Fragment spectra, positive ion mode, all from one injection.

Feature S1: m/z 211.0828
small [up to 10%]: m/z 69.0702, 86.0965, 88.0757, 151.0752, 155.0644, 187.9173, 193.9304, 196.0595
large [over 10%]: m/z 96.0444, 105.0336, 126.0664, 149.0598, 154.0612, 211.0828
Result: C8H11N4O3+; most likely C8H10N4O3 as [M+H]+. No structure assigned. Confidence 0.98. RT 81 s.
Peaks:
  211.0828: precursor
  154.0612: C6H8N3O2+
  126.0664: C5H8N3O+
  96.0444: C5H6NO+
  69.0702: C5H9+
Candidates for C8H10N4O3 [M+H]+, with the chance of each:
  1,3,7-trimethyluric acid, Cn1c(=O)c2c(nc(O)n2C)n(C)c1=O: 0.41
  1,7,9-trimethyl-3H-purine-2,6,8-trione, Cn1c(=O)[nH]c2c(c1=O)n(C)c(=O)n2C: 0.12
  1,3,9-trimethyluric acid, Cn1c(=O)c2[nH]c(=O)n(C)c2n(C)c1=O: 0.10
  something else: 0.37

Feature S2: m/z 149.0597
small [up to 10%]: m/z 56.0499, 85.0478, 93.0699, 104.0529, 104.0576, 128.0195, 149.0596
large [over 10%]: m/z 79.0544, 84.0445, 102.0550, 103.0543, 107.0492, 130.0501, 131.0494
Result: C9H9O2+; most likely C9H8O2 as [M+H]+. No structure assigned. Confidence 0.99. RT 31 s.
Peaks:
  149.0596: precursor
  131.0494: C9H7O+
  107.0492: C7H7O+
  103.0543: C8H7+
  93.0699: C7H9+
  79.0544: C6H7+

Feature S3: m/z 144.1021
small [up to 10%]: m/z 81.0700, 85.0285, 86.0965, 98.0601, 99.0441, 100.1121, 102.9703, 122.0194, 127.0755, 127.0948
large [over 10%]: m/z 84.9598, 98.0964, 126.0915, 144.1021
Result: Ion formula C7H14NO2+; adduct and structure open. Confidence 0.97. RT 36 s.
Peaks:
  144.1021: precursor
  127.0755: C7H11O2+
  126.0915: C7H12NO+
  100.1121: C6H14N+
  99.0441: C5H7O2+
  98.0964: C6H12N+

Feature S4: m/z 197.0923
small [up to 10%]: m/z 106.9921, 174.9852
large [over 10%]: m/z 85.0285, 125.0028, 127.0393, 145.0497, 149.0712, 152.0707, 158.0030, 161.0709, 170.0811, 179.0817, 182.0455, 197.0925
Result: Level 4: C9H12N2O3 | [M+H]+. RT 51 s.
Peaks:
  197.0925: precursor
  179.0817: C9H11N2O2+
  170.0811: C8H12NO3+
  161.0709: C9H9N2O+
  152.0707: C8H10NO2+
  149.0712: C8H9N2O+
  127.0393: C6H7O3+
  85.0285: C4H5O2+

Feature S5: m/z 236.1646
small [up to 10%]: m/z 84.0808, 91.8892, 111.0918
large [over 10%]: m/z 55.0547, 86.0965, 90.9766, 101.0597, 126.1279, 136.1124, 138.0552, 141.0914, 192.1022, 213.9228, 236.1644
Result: Ion formula C14H22NO2+; adduct and structure open. Confidence 0.97. RT 133 s.
Peaks:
  236.1644: precursor
  192.1022: C11H14NO2+
  141.0914: C8H13O2+
  138.0552: C7H8NO2+
  136.1124: C9H14N+
  126.1279: C8H16N+
  101.0597: C5H9O2+
  86.0965: C5H12N+
  84.0808: C5H10N+
  55.0547: C4H7+

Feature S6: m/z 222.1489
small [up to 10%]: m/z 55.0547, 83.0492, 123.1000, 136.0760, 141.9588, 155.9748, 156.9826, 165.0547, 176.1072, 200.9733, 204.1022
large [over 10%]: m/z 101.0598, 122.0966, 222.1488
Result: Ion formula C13H20NO2+; adduct and structure open. Confidence 0.98. RT 72 s.
Peaks:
  222.1488: precursor
  176.1072: C11H14NO+
  136.0760: C8H10NO+
  122.0966: C8H12N+
  101.0598: C5H9O2+
  83.0492: C5H7O+
  55.0547: C4H7+

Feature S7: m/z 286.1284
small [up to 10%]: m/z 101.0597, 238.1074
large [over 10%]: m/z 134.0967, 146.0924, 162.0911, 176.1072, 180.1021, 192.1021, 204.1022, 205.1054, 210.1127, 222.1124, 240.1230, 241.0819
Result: C13H20NO6+; most likely C13H19NO6 as [M+H]+. No structure assigned. Confidence 0.95. RT 70 s.
Peaks:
  240.1230: C12H18NO4+
  238.1074: C12H16NO4+
  222.1124: C12H16NO3+
  210.1127: C11H16NO3+
  204.1022: C12H14NO2+
  192.1021: C11H14NO2+
  180.1021: C10H14NO2+
  176.1072: C11H14NO+
  162.0911: C10H12NO+
  134.0967: C9H12N+
  101.0597: C5H9O2+

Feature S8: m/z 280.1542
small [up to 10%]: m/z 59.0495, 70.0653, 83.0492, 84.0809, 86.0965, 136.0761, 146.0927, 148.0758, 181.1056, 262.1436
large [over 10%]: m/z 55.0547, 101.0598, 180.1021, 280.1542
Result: Best ion formula, uncertain: C15H22NO4+. Confidence 0.74. RT 134 s.
Peaks:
  280.1542: precursor
  262.1436: C15H20NO3+
  180.1021: C10H14NO2+
  148.0758: C9H10NO+
  136.0761: C8H10NO+
  101.0598: C5H9O2+
  86.0965: C5H12N+
  83.0492: C5H7O+
  70.0653: C4H8N+
  59.0495: C3H7O+
  55.0547: C4H7+

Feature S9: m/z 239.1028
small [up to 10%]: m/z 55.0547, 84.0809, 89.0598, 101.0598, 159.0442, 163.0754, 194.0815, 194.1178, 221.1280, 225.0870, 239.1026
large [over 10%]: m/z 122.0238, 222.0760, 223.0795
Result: Ion formula C11H15N2O4+; adduct and structure open. Confidence 0.97. RT 140 s.
Peaks:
  239.1026: precursor
  222.0760: C11H12NO4+
  194.0815: C10H12NO3+
  159.0442: C10H7O2+
  122.0238: C6H4NO2+
  101.0598: C5H9O2+
  89.0598: C4H9O2+
  55.0547: C4H7+

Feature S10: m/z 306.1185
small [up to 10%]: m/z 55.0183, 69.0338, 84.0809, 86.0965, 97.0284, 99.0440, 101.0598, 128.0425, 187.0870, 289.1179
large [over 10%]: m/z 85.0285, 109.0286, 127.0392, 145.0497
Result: Ion formula C12H20NO8+; adduct and structure open. Confidence 1.00. RT 39 s.
Peaks:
  145.0497: C6H9O4+
  127.0392: C6H7O3+
  109.0286: C6H5O2+
  101.0598: C5H9O2+
  99.0440: C5H7O2+
  97.0284: C5H5O2+
  85.0285: C4H5O2+
  69.0338: C4H5O+

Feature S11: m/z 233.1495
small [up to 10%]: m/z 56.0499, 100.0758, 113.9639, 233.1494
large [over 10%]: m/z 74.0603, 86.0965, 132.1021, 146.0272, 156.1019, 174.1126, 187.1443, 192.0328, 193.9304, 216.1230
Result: C10H21N2O4+; most likely C10H20N2O4 as [M+H]+. No structure assigned. Confidence 0.96. RT 39 s.
Peaks:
  233.1494: precursor
  216.1230: C10H18NO4+
  187.1443: C9H19N2O2+
  174.1126: C8H16NO3+
  156.1019: C8H14NO2+
  132.1021: C6H14NO2+
  100.0758: C5H10NO+
  86.0965: C5H12N+
  74.0603: C3H8NO+
  56.0499: C3H6N+

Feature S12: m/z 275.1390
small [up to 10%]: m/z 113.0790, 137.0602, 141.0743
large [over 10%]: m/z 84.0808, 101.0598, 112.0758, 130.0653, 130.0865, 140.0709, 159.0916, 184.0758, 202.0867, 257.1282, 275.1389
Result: C15H19N2O3+; most likely C15H18N2O3 as [M+H]+. No structure assigned. Confidence 0.93. RT 146 s.
Peaks:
  275.1389: precursor
  257.1282: C15H17N2O2+
  202.0867: C12H12NO2+
  184.0758: C12H10NO+
  159.0916: C10H11N2+
  140.0709: C7H10NO2+
  137.0602: C8H9O2+
  130.0865: C6H12NO2+
  130.0653: C9H8N+
  112.0758: C6H10NO+
  101.0598: C5H9O2+
  84.0808: C5H10N+
Candidates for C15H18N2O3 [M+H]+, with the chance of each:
  O=C(O)CCCCNCC(=O)c1c[nH]c2ccccc12 (in silico): 0.10
  something else: 0.90

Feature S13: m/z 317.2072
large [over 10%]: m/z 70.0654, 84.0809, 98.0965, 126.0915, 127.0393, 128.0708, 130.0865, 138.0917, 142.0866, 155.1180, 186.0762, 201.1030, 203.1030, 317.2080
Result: C15H29N2O5+; most likely C15H28N2O5 as [M+H]+. No structure assigned. Confidence 0.75. RT 72 s.
Peaks:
  317.2080: precursor
  203.1030: C8H15N2O4+
  201.1030: C12H13N2O+
  186.0762: C8H12NO4+
  155.1180: C8H15N2O+
  142.0866: C7H12NO2+
  138.0917: C8H12NO+
  130.0865: C6H12NO2+
  128.0708: C6H10NO2+
  127.0393: C6H7O3+
  126.0915: C7H12NO+
  98.0965: C6H12N+
  84.0809: C5H10N+
  70.0654: C4H8N+

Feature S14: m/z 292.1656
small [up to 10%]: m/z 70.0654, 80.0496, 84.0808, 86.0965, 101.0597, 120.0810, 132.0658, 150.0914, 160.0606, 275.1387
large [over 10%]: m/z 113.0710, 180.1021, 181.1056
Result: Best ion formula, uncertain: C15H22N3O3+. Confidence 0.68. RT 140 s.
Peaks:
  180.1021: C10H14NO2+
  113.0710: C5H9N2O+
  101.0597: C5H9O2+
  86.0965: C5H12N+
  84.0808: C5H10N+
  80.0496: C5H6N+

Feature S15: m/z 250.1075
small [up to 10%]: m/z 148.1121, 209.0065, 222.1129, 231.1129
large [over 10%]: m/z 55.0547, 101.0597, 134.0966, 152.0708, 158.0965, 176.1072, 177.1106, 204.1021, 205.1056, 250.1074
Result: Ion formula C13H16NO4+; adduct and structure open. Confidence 1.00. RT 70 s.
Peaks:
  250.1074: precursor
  222.1129: C12H16NO3+
  204.1021: C12H14NO2+
  176.1072: C11H14NO+
  158.0965: C11H12N+
  152.0708: C8H10NO2+
  148.1121: C10H14N+
  134.0966: C9H12N+
  101.0597: C5H9O2+
  55.0547: C4H7+

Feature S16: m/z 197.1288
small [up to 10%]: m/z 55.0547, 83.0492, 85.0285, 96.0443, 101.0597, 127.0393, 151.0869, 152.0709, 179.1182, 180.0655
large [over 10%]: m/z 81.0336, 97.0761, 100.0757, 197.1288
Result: Best ion formula, uncertain: C10H17N2O2+. Confidence 0.65. RT 31 s.
Peaks:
  197.1288: precursor
  179.1182: C10H15N2O+
  152.0709: C8H10NO2+
  151.0869: C8H11N2O+
  101.0597: C5H9O2+
  100.0757: C5H10NO+
  97.0761: C5H9N2+
  96.0443: C5H6NO+
  85.0285: C4H5O2+
  83.0492: C5H7O+
  81.0336: C5H5O+
  55.0547: C4H7+

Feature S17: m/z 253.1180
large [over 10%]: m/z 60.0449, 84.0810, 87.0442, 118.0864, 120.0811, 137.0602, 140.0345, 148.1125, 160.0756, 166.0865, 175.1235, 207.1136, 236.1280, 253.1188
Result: C12H17N2O4+; most likely C12H16N2O4 as [M+H]+. No structure assigned. Confidence 0.93. RT 51 s.
Peaks:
  253.1188: precursor
  207.1136: C11H15N2O2+
  175.1235: C11H15N2+
  166.0865: C9H12NO2+
  160.0756: C10H10NO+
  148.1125: C10H14N+
  140.0345: C6H6NO3+
  137.0602: C8H9O2+
  120.0811: C8H10N+
  118.0864: C5H12NO2+
  87.0442: C4H7O2+
  84.0810: C5H10N+
  60.0449: C2H6NO+

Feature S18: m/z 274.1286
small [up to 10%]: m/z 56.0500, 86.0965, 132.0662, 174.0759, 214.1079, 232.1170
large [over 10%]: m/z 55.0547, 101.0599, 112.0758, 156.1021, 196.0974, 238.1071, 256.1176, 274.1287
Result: Ion formula C12H20NO6+; adduct and structure open. Confidence 0.99. RT 66 s.
Peaks:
  274.1287: precursor
  256.1176: C12H18NO5+
  238.1071: C12H16NO4+
  214.1079: C10H16NO4+
  196.0974: C10H14NO3+
  174.0759: C7H12NO4+
  156.1021: C8H14NO2+
  132.0662: C5H10NO3+
  112.0758: C6H10NO+
  101.0599: C5H9O2+
  86.0965: C5H12N+
  56.0500: C3H6N+
  55.0547: C4H7+

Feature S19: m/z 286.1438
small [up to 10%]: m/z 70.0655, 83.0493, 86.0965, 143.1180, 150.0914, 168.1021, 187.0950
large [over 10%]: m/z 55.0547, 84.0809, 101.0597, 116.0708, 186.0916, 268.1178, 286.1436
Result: Ion formula C17H20NO3+; adduct and structure open. Confidence 1.00. RT 135 s.
Peaks:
  286.1436: precursor
  186.0916: C12H12NO+
  168.1021: C9H14NO2+
  150.0914: C9H12NO+
  116.0708: C5H10NO2+
  101.0597: C5H9O2+
  86.0965: C5H12N+
  84.0809: C5H10N+
  83.0493: C5H7O+
  70.0655: C4H8N+
  55.0547: C4H7+

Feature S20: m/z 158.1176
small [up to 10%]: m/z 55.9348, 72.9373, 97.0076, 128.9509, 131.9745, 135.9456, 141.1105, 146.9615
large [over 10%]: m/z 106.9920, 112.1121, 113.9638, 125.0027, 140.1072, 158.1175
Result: Ion formula C8H16NO2+; adduct and structure open. Confidence 1.00. RT 60 s.
Peaks:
  158.1175: precursor
  140.1072: C8H14NO+
  112.1121: C7H14N+

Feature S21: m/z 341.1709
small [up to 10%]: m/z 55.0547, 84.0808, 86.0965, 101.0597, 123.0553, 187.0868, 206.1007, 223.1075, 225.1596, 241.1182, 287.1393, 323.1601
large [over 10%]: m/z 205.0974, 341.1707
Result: C16H25N2O6+; most likely C16H24N2O6 as [M+H]+. No structure assigned. Confidence 0.75. RT 133 s.
Peaks:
  341.1707: precursor
  323.1601: C16H23N2O5+
  287.1393: C16H19N2O3+
  241.1182: C11H17N2O4+
  225.1596: C12H21N2O2+
  223.1075: C11H15N2O3+
  205.0974: C11H13N2O2+
  187.0868: C11H11N2O+
  123.0553: C6H7N2O+
  101.0597: C5H9O2+
  86.0965: C5H12N+
  84.0808: C5H10N+
  55.0547: C4H7+

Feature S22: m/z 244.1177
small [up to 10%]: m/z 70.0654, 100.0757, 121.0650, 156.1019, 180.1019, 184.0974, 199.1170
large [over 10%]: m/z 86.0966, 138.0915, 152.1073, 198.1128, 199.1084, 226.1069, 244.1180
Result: C11H18NO5+; most likely C11H17NO5 as [M+H]+. No structure assigned. Confidence 0.89. RT 68 s.
Peaks:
  244.1180: precursor
  226.1069: C11H16NO4+
  198.1128: C10H16NO3+
  184.0974: C9H14NO3+
  180.1019: C10H14NO2+
  156.1019: C8H14NO2+
  152.1073: C9H14NO+
  138.0915: C8H12NO+
  121.0650: C8H9O+
  100.0757: C5H10NO+
  86.0966: C5H12N+
  70.0654: C4H8N+
Candidates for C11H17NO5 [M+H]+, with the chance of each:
  CC(C)C(NC(=O)CC=CCC(=O)O)C(=O)O (in silico): 0.11
  something else: 0.89

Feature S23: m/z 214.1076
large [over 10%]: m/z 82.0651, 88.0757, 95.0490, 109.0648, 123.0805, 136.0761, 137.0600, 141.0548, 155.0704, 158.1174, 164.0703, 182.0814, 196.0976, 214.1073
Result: C10H16NO4+; most likely C10H15NO4 as [M+H]+. No structure assigned. Confidence 0.76. RT 108 s.
Peaks:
  214.1073: precursor
  196.0976: C10H14NO3+
  182.0814: C9H12NO3+
  164.0703: C9H10NO2+
  158.1174: C8H16NO2+
  155.0704: C8H11O3+
  141.0548: C7H9O3+
  137.0600: C8H9O2+
  136.0761: C8H10NO+
  123.0805: C8H11O+
  109.0648: C7H9O+
  95.0490: C6H7O+
  88.0757: C4H10NO+
  82.0651: C5H8N+

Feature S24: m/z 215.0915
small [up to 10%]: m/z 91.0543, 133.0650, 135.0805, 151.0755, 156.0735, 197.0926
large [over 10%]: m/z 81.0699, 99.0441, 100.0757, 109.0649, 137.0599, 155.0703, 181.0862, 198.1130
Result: C10H15O5+; most likely C10H14O5 as [M+H]+. No structure assigned. Confidence 0.88. RT 90 s.
Peaks:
  155.0703: C8H11O3+
  151.0755: C9H11O2+
  137.0599: C8H9O2+
  135.0805: C9H11O+
  133.0650: C9H9O+
  109.0649: C7H9O+
  99.0441: C5H7O2+
  91.0543: C7H7+
  81.0699: C6H9+

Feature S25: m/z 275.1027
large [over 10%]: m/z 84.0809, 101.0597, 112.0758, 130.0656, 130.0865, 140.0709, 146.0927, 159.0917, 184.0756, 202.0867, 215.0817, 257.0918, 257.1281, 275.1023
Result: Ion C14H15N2O4+; neutral C14H14N2O4, RDBE 9; structure open. RT 149 s.
Peaks:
  275.1023: precursor
  257.0918: C14H13N2O3+
  215.0817: C12H11N2O2+
  202.0867: C12H12NO2+
  184.0756: C12H10NO+
  159.0917: C10H11N2+
  140.0709: C7H10NO2+
  130.0656: C9H8N+
  112.0758: C6H10NO+
  101.0597: C5H9O2+
  84.0809: C5H10N+

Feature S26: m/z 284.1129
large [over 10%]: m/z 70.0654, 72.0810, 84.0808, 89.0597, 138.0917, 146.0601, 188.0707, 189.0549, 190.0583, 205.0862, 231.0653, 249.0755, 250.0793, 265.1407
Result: Ion formula C13H18NO6+; adduct and structure open. Confidence 1.00. RT 142 s.
Peaks:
  249.0755: C13H13O5+
  231.0653: C13H11O4+
  205.0862: C12H13O3+
  189.0549: C11H9O3+
  188.0707: C11H10NO2+
  89.0597: C4H9O2+

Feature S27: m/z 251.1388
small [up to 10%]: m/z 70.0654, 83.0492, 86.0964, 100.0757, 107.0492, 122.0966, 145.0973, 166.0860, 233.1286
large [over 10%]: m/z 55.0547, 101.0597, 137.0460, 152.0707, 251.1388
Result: Ion formula C13H19N2O3+; adduct and structure open. Confidence 0.93. RT 40 s.
Peaks:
  251.1388: precursor
  233.1286: C13H17N2O2+
  166.0860: C9H12NO2+
  152.0707: C8H10NO2+
  145.0973: C6H13N2O2+
  122.0966: C8H12N+
  107.0492: C7H7O+
  101.0597: C5H9O2+
  100.0757: C5H10NO+
  86.0964: C5H12N+
  83.0492: C5H7O+
  70.0654: C4H8N+
  55.0547: C4H7+

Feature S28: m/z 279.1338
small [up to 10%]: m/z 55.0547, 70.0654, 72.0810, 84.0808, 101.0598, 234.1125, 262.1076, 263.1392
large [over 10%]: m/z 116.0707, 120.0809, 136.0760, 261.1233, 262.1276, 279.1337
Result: C14H19N2O4+; most likely C14H18N2O4 as [M+H]+. No structure assigned. Confidence 0.99. RT 39 s.
Peaks:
  279.1337: precursor
  262.1076: C14H16NO4+
  261.1233: C14H17N2O3+
  234.1125: C13H16NO3+
  136.0760: C8H10NO+
  120.0809: C8H10N+
  116.0707: C5H10NO2+
  101.0598: C5H9O2+
  84.0808: C5H10N+
  72.0810: C4H10N+
  70.0654: C4H8N+
  55.0547: C4H7+
Candidates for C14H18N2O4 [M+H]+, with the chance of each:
  tyrosyl-proline, NC(Cc1ccc(O)cc1)C(=O)N1CCCC1C(=O)O: 0.30
  something else: 0.70

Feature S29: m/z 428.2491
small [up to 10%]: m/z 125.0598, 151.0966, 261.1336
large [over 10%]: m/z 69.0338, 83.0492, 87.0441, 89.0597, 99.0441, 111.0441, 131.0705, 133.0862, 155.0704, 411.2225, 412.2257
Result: C18H38NO10+; most likely C18H34O10 as [M+NH4]+. No structure assigned. Confidence 0.97. RT 142 s.
Peaks:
  411.2225: C18H35O10+
  155.0704: C8H11O3+
  151.0966: C6H15O4+
  133.0862: C6H13O3+
  131.0705: C6H11O3+
  125.0598: C7H9O2+
  111.0441: C6H7O2+
  99.0441: C5H7O2+
  89.0597: C4H9O2+
  87.0441: C4H7O2+
  83.0492: C5H7O+
  69.0338: C4H5O+

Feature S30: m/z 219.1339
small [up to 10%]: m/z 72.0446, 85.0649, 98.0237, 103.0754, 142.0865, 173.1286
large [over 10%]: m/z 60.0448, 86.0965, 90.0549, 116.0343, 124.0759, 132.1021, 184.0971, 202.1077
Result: C9H19N2O4+; most likely C9H18N2O4 as [M+H]+. No structure assigned. Class: Carboxylic acids and derivatives. Confidence 0.96. RT 34 s.
Peaks:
  202.1077: C9H16NO4+
  184.0971: C9H14NO3+
  173.1286: C8H17N2O2+
  142.0865: C7H12NO2+
  132.1021: C6H14NO2+
  124.0759: C7H10NO+
  116.0343: C4H6NO3+
  103.0754: C5H11O2+
  98.0237: C4H4NO2+
  90.0549: C3H8NO2+
  86.0965: C5H12N+
  85.0649: C5H9O+
  72.0446: C3H6NO+
  60.0448: C2H6NO+
Candidates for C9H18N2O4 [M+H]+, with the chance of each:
  Pantothenamide, CC(C)(CO)C(O)C(=O)NCCC(N)=O: 0.47
  CC(C)(CN)C(O)C(=O)NCCC(=O)O: 0.04
  something else: 0.49

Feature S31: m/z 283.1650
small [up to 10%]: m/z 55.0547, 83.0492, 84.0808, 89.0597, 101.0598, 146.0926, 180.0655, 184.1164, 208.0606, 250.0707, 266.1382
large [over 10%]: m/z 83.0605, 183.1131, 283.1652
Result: Best ion formula, uncertain: C14H23N2O4+. Confidence 0.66. RT 41 s.
Peaks:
  283.1652: precursor
  266.1382: C14H20NO4+
  183.1131: C9H15N2O2+
  180.0655: C9H10NO3+
  101.0598: C5H9O2+
  84.0808: C5H10N+
  83.0605: C4H7N2+
  83.0492: C5H7O+
  55.0547: C4H7+

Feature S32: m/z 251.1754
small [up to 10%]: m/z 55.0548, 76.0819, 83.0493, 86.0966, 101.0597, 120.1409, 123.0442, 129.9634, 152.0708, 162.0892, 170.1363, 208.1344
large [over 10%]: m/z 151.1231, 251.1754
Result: Ion formula C14H23N2O2+; adduct and structure open. Confidence 0.99. RT 120 s.
Peaks:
  251.1754: precursor
  208.1344: C12H18NO2+
  152.0708: C8H10NO2+
  151.1231: C9H15N2+
  123.0442: C7H7O2+
  101.0597: C5H9O2+
  86.0966: C5H12N+
  83.0493: C5H7O+
  55.0548: C4H7+

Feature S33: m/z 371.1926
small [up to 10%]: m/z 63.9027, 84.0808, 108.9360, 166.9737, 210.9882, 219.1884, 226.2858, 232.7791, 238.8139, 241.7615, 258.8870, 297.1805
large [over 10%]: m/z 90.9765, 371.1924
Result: Not annotated. RT 81 s.
